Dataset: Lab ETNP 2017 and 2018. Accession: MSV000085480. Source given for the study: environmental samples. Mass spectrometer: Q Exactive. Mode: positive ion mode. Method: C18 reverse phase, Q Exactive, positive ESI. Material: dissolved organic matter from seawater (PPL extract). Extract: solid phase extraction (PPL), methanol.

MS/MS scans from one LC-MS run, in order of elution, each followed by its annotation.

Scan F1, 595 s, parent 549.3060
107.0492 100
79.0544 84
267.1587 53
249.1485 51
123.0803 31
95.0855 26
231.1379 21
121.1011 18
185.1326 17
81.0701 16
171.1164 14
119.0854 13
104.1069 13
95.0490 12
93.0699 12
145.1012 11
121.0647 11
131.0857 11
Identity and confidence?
Ion formula C30H45O9+; adduct and structure open.
Peaks:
  79.0544 = C6H7+
  81.0701 = C6H9+
  93.0699 = C7H9+
  95.0490 = C6H7O+
  95.0855 = C7H11+
  107.0492 = C7H7O+
  119.0854 = C9H11+
  121.0647 = C8H9O+
  121.1011 = C9H13+
  123.0803 = C8H11O+
  131.0857 = C10H11+
  171.1164 = C13H15+
  185.1326 = C14H17+
  231.1379 = C15H19O2+
  249.1485 = C15H21O3+
  267.1587 = C15H23O4+

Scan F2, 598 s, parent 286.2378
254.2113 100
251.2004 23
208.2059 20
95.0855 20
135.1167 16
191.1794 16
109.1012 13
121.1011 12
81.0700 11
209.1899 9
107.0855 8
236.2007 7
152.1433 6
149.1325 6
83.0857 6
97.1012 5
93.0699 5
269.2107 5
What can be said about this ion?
Ion formula C16H32NO3+; adduct and structure open.
Peaks:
  81.0700 = C6H9+
  83.0857 = C6H11+
  93.0699 = C7H9+
  95.0855 = C7H11+
  97.1012 = C7H13+
  107.0855 = C8H11+
  109.1012 = C8H13+
  121.1011 = C9H13+
  135.1167 = C10H15+
  149.1325 = C11H17+
  152.1433 = C10H18N+
  191.1794 = C14H23+
  208.2059 = C14H26N+
  209.1899 = C14H25O+
  236.2007 = C15H26NO+
  251.2004 = C16H27O2+
  254.2113 = C15H28NO2+
  269.2107 = C16H29O3+

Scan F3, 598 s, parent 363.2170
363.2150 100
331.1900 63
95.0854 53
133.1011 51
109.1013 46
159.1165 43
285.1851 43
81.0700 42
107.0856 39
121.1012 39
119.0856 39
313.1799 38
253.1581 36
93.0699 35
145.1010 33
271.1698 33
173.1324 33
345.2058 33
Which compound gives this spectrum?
Ion formula C21H31O5+; adduct and structure open.
Candidates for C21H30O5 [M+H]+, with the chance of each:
  COC1C=C(CCC2(C)C(C)CCC3(C)C(C(=O)O)=CCCC32)C(=O)O1, p=0.08
  C=C1C2CCC3C4(C)C(CCC5(C)C(=O)OC(O)C54)C(O)C3(C2)C1OC, p=0.03
  not listed, p=0.89
Peaks:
  81.0700 = C6H9+
  93.0699 = C7H9+
  95.0854 = C7H11+
  107.0856 = C8H11+
  109.1013 = C8H13+
  119.0856 = C9H11+
  121.1012 = C9H13+
  159.1165 = C12H15+
  173.1324 = C13H17+
  253.1581 = C18H21O+
  271.1698 = C18H23O2+
  285.1851 = C19H25O2+
  313.1799 = C20H25O3+
  331.1900 = C20H27O4+
  345.2058 = C21H29O4+
  363.2150 = C21H31O5+ (precursor)

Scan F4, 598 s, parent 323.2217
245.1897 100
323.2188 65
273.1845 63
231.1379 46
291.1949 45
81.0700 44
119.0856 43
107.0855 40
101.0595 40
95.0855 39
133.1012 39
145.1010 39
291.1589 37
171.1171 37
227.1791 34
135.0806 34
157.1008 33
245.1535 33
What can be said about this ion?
No annotation.

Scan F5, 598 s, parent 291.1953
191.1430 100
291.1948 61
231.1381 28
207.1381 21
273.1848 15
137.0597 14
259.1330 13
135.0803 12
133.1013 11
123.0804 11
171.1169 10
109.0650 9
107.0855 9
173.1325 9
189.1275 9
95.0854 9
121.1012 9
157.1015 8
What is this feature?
Ion formula C18H27O3+; adduct and structure open.
Peaks:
  95.0854 = C7H11+
  107.0855 = C8H11+
  109.0650 = C7H9O+
  121.1012 = C9H13+
  123.0804 = C8H11O+
  135.0803 = C9H11O+
  137.0597 = C8H9O2+
  157.1015 = C12H13+
  171.1169 = C13H15+
  173.1325 = C13H17+
  189.1275 = C13H17O+
  191.1430 = C13H19O+
  207.1381 = C13H19O2+
  231.1381 = C15H19O2+
  273.1848 = C18H25O2+
  291.1948 = C18H27O3+ (precursor)

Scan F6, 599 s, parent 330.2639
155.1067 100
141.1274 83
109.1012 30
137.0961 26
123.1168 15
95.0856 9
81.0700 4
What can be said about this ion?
Likely formula C18H32O4 ([M+NH4]+, ion C18H36NO4+).
Peaks:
  81.0700 = C6H9+
  95.0856 = C7H11+
  109.1012 = C8H13+
  123.1168 = C9H15+
  137.0961 = C9H13O+
  141.1274 = C9H17O+
  155.1067 = C9H15O2+

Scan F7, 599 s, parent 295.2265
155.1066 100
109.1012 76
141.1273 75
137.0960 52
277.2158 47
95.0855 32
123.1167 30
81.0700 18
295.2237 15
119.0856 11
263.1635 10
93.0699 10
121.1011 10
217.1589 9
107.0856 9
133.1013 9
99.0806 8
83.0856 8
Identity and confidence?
Ion formula C18H31O3+; adduct and structure open.
Peaks:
  81.0700 = C6H9+
  83.0856 = C6H11+
  93.0699 = C7H9+
  95.0855 = C7H11+
  99.0806 = C6H11O+
  107.0856 = C8H11+
  109.1012 = C8H13+
  119.0856 = C9H11+
  121.1011 = C9H13+
  123.1167 = C9H15+
  137.0960 = C9H13O+
  141.1273 = C9H17O+
  155.1066 = C9H15O2+
  217.1589 = C15H21O+
  277.2158 = C18H29O2+
  295.2237 = C18H31O3+ (precursor)

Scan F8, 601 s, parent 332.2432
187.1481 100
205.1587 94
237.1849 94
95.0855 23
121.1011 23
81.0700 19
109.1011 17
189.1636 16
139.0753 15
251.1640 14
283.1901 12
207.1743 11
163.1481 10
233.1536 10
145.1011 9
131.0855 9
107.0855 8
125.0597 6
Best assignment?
Ion formula C17H34NO5+; adduct and structure open.
Peaks:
  81.0700 = C6H9+
  95.0855 = C7H11+
  107.0855 = C8H11+
  109.1011 = C8H13+
  121.1011 = C9H13+
  125.0597 = C7H9O2+
  131.0855 = C10H11+
  139.0753 = C8H11O2+
  163.1481 = C12H19+
  187.1481 = C14H19+
  189.1636 = C14H21+
  205.1587 = C14H21O+
  207.1743 = C14H23O+
  233.1536 = C15H21O2+
  237.1849 = C15H25O2+
  251.1640 = C15H23O3+
  283.1901 = C16H27O4+

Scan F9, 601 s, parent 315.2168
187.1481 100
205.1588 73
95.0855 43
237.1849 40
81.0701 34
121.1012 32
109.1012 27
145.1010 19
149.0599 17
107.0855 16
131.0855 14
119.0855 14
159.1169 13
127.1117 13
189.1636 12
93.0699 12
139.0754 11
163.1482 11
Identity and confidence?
Likely formula C17H30O5 ([M+H]+, ion C17H31O5+).
Peaks:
  81.0701 = C6H9+
  93.0699 = C7H9+
  95.0855 = C7H11+
  107.0855 = C8H11+
  109.1012 = C8H13+
  119.0855 = C9H11+
  121.1012 = C9H13+
  127.1117 = C8H15O+
  131.0855 = C10H11+
  139.0754 = C8H11O2+
  149.0599 = C9H9O2+
  159.1169 = C12H15+
  163.1482 = C12H19+
  187.1481 = C14H19+
  189.1636 = C14H21+
  205.1588 = C14H21O+
  237.1849 = C15H25O2+

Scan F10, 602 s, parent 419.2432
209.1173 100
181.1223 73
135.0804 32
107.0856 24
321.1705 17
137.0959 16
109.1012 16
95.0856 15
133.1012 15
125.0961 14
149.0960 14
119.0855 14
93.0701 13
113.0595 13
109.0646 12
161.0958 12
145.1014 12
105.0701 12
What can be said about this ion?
Ion formula C24H35O6+; adduct and structure open.
Peaks:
  93.0701 = C7H9+
  95.0856 = C7H11+
  105.0701 = C8H9+
  107.0856 = C8H11+
  109.0646 = C7H9O+
  109.1012 = C8H13+
  113.0595 = C6H9O2+
  119.0855 = C9H11+
  125.0961 = C8H13O+
  135.0804 = C9H11O+
  137.0959 = C9H13O+
  149.0960 = C10H13O+
  161.0958 = C11H13O+
  181.1223 = C11H17O2+
  209.1173 = C12H17O3+
  321.1705 = C18H25O5+

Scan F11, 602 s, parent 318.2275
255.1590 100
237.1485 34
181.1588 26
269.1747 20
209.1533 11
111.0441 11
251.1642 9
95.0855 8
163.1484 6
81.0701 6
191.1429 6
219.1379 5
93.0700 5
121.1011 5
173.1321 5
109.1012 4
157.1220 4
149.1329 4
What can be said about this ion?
Likely formula C16H28O5 ([M+NH4]+, ion C16H32NO5+).
Peaks:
  81.0701 = C6H9+
  93.0700 = C7H9+
  95.0855 = C7H11+
  109.1012 = C8H13+
  111.0441 = C6H7O2+
  121.1011 = C9H13+
  163.1484 = C12H19+
  173.1321 = C13H17+
  181.1588 = C12H21O+
  191.1429 = C13H19O+
  209.1533 = C13H21O2+
  219.1379 = C14H19O2+
  237.1485 = C14H21O3+
  251.1642 = C15H23O3+
  255.1590 = C14H23O4+
  269.1747 = C15H25O4+

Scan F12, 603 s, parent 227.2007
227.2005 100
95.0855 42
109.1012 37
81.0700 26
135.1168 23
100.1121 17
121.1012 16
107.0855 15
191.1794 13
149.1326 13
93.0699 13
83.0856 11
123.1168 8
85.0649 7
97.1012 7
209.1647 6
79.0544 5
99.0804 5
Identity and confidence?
Likely formula C14H26O2 ([M+H]+, ion C14H27O2+).
Peaks:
  79.0544 = C6H7+
  81.0700 = C6H9+
  83.0856 = C6H11+
  85.0649 = C5H9O+
  93.0699 = C7H9+
  95.0855 = C7H11+
  97.1012 = C7H13+
  99.0804 = C6H11O+
  107.0855 = C8H11+
  109.1012 = C8H13+
  121.1012 = C9H13+
  123.1168 = C9H15+
  149.1326 = C11H17+
  191.1794 = C14H23+
  227.2005 = C14H27O2+ (precursor)

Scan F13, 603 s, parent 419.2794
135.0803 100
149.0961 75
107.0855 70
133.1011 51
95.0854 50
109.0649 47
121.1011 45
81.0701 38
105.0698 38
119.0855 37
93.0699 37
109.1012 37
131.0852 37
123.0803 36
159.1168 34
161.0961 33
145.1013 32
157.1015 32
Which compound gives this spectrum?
Likely formula C25H38O5 ([M+H]+, ion C25H39O5+).
Peaks:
  81.0701 = C6H9+
  93.0699 = C7H9+
  95.0854 = C7H11+
  105.0698 = C8H9+
  107.0855 = C8H11+
  109.0649 = C7H9O+
  109.1012 = C8H13+
  119.0855 = C9H11+
  121.1011 = C9H13+
  123.0803 = C8H11O+
  131.0852 = C10H11+
  135.0803 = C9H11O+
  149.0961 = C10H13O+
  157.1015 = C12H13+
  159.1168 = C12H15+
  161.0961 = C11H13O+

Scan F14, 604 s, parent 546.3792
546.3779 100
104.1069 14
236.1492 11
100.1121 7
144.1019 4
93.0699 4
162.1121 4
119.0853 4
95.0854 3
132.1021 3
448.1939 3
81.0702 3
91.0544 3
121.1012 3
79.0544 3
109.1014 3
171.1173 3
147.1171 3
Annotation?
LDGTS 22:6, C32H51NO6, [M+H]+; lyso-DGTS or lyso-DGTA betaine lipid by its class-specific fragments.
Peaks:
  79.0544 = C6H7+
  81.0702 = C6H9+
  91.0544 = C7H7+
  93.0699 = C7H9+
  95.0854 = C7H11+
  100.1121 = C6H14N+
  109.1014 = C8H13+
  119.0853 = C9H11+
  121.1012 = C9H13+
  132.1021 = C6H14NO2+
  144.1019 = C7H14NO2+
  147.1171 = C11H15+
  162.1121 = C7H16NO3+
  171.1173 = C13H15+
  236.1492 = C10H22NO5+
  546.3779 = C32H52NO6+ (precursor)

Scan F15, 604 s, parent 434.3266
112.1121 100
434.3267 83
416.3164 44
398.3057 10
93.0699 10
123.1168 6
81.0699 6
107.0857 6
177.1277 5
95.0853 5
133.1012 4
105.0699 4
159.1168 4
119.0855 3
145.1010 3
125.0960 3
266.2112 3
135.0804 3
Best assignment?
Ion formula C26H44NO4+; adduct and structure open. Likely class: Steroids and steroid derivatives.
Peaks:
  81.0699 = C6H9+
  93.0699 = C7H9+
  95.0853 = C7H11+
  107.0857 = C8H11+
  112.1121 = C7H14N+
  123.1168 = C9H15+
  177.1277 = C12H17O+
  398.3057 = C26H40NO2+
  416.3164 = C26H42NO3+
  434.3267 = C26H44NO4+ (precursor)

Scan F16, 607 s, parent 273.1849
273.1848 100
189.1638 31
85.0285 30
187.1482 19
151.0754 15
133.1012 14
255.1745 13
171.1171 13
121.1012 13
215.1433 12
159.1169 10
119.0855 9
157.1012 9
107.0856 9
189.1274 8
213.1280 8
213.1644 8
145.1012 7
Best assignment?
Ion formula C18H25O2+; adduct and structure open.
Peaks:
  85.0285 = C4H5O2+
  107.0856 = C8H11+
  119.0855 = C9H11+
  121.1012 = C9H13+
  151.0754 = C9H11O2+
  157.1012 = C12H13+
  159.1169 = C12H15+
  171.1171 = C13H15+
  187.1482 = C14H19+
  189.1274 = C13H17O+
  189.1638 = C14H21+
  213.1280 = C15H17O+
  213.1644 = C16H21+
  215.1433 = C15H19O+
  255.1745 = C18H23O+
  273.1848 = C18H25O2+ (precursor)

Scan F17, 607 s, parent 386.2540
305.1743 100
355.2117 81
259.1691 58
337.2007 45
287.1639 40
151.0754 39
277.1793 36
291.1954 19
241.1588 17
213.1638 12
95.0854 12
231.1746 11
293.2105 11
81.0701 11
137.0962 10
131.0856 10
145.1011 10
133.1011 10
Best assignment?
Ion formula C20H36NO6+; adduct and structure open.
Peaks:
  81.0701 = C6H9+
  95.0854 = C7H11+
  131.0856 = C10H11+
  137.0962 = C9H13O+
  151.0754 = C9H11O2+
  241.1588 = C17H21O+
  259.1691 = C17H23O2+
  277.1793 = C17H25O3+
  287.1639 = C18H23O3+
  291.1954 = C18H27O3+
  293.2105 = C18H29O3+
  305.1743 = C18H25O4+
  337.2007 = C19H29O5+
  355.2117 = C19H31O6+

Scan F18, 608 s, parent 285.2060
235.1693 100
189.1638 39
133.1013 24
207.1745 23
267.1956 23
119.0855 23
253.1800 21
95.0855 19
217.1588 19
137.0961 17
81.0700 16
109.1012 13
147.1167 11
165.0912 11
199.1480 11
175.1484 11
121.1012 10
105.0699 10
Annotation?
Likely formula C16H28O4 ([M+H]+, ion C16H29O4+).
Peaks:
  81.0700 = C6H9+
  95.0855 = C7H11+
  105.0699 = C8H9+
  109.1012 = C8H13+
  119.0855 = C9H11+
  121.1012 = C9H13+
  137.0961 = C9H13O+
  147.1167 = C11H15+
  175.1484 = C13H19+
  189.1638 = C14H21+
  199.1480 = C15H19+
  207.1745 = C14H23O+
  217.1588 = C15H21O+
  235.1693 = C15H23O2+
  253.1800 = C15H25O3+
  267.1956 = C16H27O3+

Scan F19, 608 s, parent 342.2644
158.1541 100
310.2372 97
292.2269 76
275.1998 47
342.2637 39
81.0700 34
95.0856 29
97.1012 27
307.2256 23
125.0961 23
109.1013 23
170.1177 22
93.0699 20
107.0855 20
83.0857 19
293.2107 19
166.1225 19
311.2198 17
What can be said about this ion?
Ion formula C19H36NO4+; adduct and structure open.
Peaks:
  81.0700 = C6H9+
  83.0857 = C6H11+
  93.0699 = C7H9+
  95.0856 = C7H11+
  97.1012 = C7H13+
  107.0855 = C8H11+
  109.1013 = C8H13+
  125.0961 = C8H13O+
  158.1541 = C9H20NO+
  166.1225 = C10H16NO+
  170.1177 = C9H16NO2+
  275.1998 = C18H27O2+
  292.2269 = C18H30NO2+
  293.2107 = C18H29O3+
  307.2256 = C19H31O3+
  310.2372 = C18H32NO3+
  342.2637 = C19H36NO4+ (precursor)

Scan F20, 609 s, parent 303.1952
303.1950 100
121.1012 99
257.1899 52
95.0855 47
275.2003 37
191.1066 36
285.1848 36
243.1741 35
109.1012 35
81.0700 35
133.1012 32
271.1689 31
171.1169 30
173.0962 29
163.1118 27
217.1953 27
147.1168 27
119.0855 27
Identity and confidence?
Ion formula C19H27O3+; adduct and structure open.
Peaks:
  81.0700 = C6H9+
  95.0855 = C7H11+
  109.1012 = C8H13+
  119.0855 = C9H11+
  121.1012 = C9H13+
  147.1168 = C11H15+
  163.1118 = C11H15O+
  171.1169 = C13H15+
  173.0962 = C12H13O+
  191.1066 = C12H15O2+
  217.1953 = C16H25+
  243.1741 = C17H23O+
  257.1899 = C18H25O+
  271.1689 = C18H23O2+
  275.2003 = C18H27O2+
  285.1848 = C19H25O2+
  303.1950 = C19H27O3+ (precursor)

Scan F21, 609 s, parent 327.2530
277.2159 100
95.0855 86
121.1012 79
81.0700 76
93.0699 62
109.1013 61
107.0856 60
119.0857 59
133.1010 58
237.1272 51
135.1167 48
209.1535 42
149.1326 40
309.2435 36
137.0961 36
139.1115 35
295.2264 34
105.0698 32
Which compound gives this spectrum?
Likely formula C19H34O4 ([M+H]+, ion C19H35O4+).
Peaks:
  81.0700 = C6H9+
  93.0699 = C7H9+
  95.0855 = C7H11+
  105.0698 = C8H9+
  107.0856 = C8H11+
  109.1013 = C8H13+
  119.0857 = C9H11+
  121.1012 = C9H13+
  135.1167 = C10H15+
  137.0961 = C9H13O+
  139.1115 = C9H15O+
  149.1326 = C11H17+
  209.1535 = C13H21O2+
  277.2159 = C18H29O2+
  295.2264 = C18H31O3+
  309.2435 = C19H33O3+

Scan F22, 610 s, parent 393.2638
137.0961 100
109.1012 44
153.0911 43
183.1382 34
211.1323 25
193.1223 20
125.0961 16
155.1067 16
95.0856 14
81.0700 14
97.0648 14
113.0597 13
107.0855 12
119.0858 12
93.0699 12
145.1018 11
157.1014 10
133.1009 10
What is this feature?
Ion formula C23H37O5+; adduct and structure open.
Peaks:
  81.0700 = C6H9+
  93.0699 = C7H9+
  95.0856 = C7H11+
  97.0648 = C6H9O+
  107.0855 = C8H11+
  109.1012 = C8H13+
  113.0597 = C6H9O2+
  119.0858 = C9H11+
  125.0961 = C8H13O+
  137.0961 = C9H13O+
  153.0911 = C9H13O2+
  155.1067 = C9H15O2+
  157.1014 = C12H13+
  183.1382 = C11H19O2+
  193.1223 = C12H17O2+
  211.1323 = C12H19O3+

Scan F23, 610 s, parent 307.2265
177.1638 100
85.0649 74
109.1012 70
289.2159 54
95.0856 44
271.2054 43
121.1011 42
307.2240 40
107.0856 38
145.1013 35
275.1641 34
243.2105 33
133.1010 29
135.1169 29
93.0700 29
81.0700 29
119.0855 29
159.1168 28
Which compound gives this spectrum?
Ion formula C19H31O3+; adduct and structure open. Possibly an in-source product of F19.
Peaks:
  81.0700 = C6H9+
  85.0649 = C5H9O+
  93.0700 = C7H9+
  95.0856 = C7H11+
  107.0856 = C8H11+
  109.1012 = C8H13+
  119.0855 = C9H11+
  121.1011 = C9H13+
  135.1169 = C10H15+
  159.1168 = C12H15+
  177.1638 = C13H21+
  243.2105 = C18H27+
  271.2054 = C19H27O+
  289.2159 = C19H29O2+
  307.2240 = C19H31O3+ (precursor)

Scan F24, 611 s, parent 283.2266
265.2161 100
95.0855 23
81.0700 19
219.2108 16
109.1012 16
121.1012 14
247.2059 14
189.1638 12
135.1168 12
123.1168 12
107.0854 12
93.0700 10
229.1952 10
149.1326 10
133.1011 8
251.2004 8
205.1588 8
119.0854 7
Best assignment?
Level 3: related to FA 18:2;O, with -CH2 (-14.0157 Da). So [M+H]+ of C17H30O3. Suggests one CH2 fewer (demethylated form or lower homolog). Treat the relationship as a lead only.
Peaks:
  81.0700 = C6H9+
  93.0700 = C7H9+
  95.0855 = C7H11+
  107.0854 = C8H11+
  109.1012 = C8H13+
  119.0854 = C9H11+
  121.1012 = C9H13+
  123.1168 = C9H15+
  135.1168 = C10H15+
  149.1326 = C11H17+
  219.2108 = C16H27+
  229.1952 = C17H25+
  247.2059 = C17H27O+
  265.2161 = C17H29O2+

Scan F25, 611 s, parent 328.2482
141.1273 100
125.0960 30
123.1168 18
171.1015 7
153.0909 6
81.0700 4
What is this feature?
Ion formula C18H34NO4+; adduct and structure open.
Peaks:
  81.0700 = C6H9+
  123.1168 = C9H15+
  125.0960 = C8H13O+
  141.1273 = C9H17O+
  153.0909 = C9H13O2+
  171.1015 = C9H15O3+

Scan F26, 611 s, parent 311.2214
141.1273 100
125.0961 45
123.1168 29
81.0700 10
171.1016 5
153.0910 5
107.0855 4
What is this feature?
Tentative composition C18H31O4+.
Peaks:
  81.0700 = C6H9+
  123.1168 = C9H15+
  125.0961 = C8H13O+
  141.1273 = C9H17O+
  153.0910 = C9H13O2+
  171.1016 = C9H15O3+

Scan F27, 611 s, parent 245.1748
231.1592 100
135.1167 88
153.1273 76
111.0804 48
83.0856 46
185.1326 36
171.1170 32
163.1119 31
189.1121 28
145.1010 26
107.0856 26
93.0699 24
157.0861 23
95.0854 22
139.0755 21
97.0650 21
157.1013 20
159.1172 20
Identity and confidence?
Likely formula C13H24O4 ([M+H]+, ion C13H25O4+).
Candidates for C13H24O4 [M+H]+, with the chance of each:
  Dimethyl undecanedioate, COC(=O)CCCCCCCCCC(=O)OC, p=0.14
  12-methoxy-12-oxododecanoic acid, COC(=O)CCCCCCCCCCC(=O)O, p=0.04
  not listed, p=0.82
Peaks:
  83.0856 = C6H11+
  93.0699 = C7H9+
  95.0854 = C7H11+
  97.0650 = C6H9O+
  107.0856 = C8H11+
  111.0804 = C7H11O+
  135.1167 = C10H15+
  153.1273 = C10H17O+
  157.0861 = C8H13O3+
  157.1013 = C12H13+
  159.1172 = C12H15+
  163.1119 = C11H15O+
  189.1121 = C9H17O4+
  231.1592 = C12H23O4+

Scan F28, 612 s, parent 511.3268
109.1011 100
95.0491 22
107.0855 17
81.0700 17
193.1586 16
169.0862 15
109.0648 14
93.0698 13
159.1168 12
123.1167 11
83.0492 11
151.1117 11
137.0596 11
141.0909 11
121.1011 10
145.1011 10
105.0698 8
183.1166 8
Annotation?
Likely formula C28H46O8 ([M+H]+, ion C28H47O8+).
Peaks:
  81.0700 = C6H9+
  83.0492 = C5H7O+
  93.0698 = C7H9+
  95.0491 = C6H7O+
  105.0698 = C8H9+
  107.0855 = C8H11+
  109.0648 = C7H9O+
  109.1011 = C8H13+
  121.1011 = C9H13+
  123.1167 = C9H15+
  137.0596 = C8H9O2+
  141.0909 = C8H13O2+
  151.1117 = C10H15O+
  159.1168 = C12H15+
  169.0862 = C9H13O3+
  183.1166 = C14H15+
  193.1586 = C13H21O+

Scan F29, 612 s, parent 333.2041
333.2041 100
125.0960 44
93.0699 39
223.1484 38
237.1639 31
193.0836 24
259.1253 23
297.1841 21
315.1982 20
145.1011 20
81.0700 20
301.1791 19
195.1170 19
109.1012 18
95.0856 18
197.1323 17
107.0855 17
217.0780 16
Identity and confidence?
Ion formula C18H30NaO4+; adduct and structure open. Another ion of the same compound would help confirm this.
Peaks:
  81.0700 = C6H9+
  93.0699 = C7H9+
  95.0856 = C7H11+
  107.0855 = C8H11+
  109.1012 = C8H13+
  125.0960 = C8H13O+
  193.0836 = C9H14NaO3+
  195.1170 = C15H15+
  197.1323 = C15H17+
  223.1484 = C17H19+
  237.1639 = C18H21+
  333.2041 = C18H30NaO4+ (precursor)
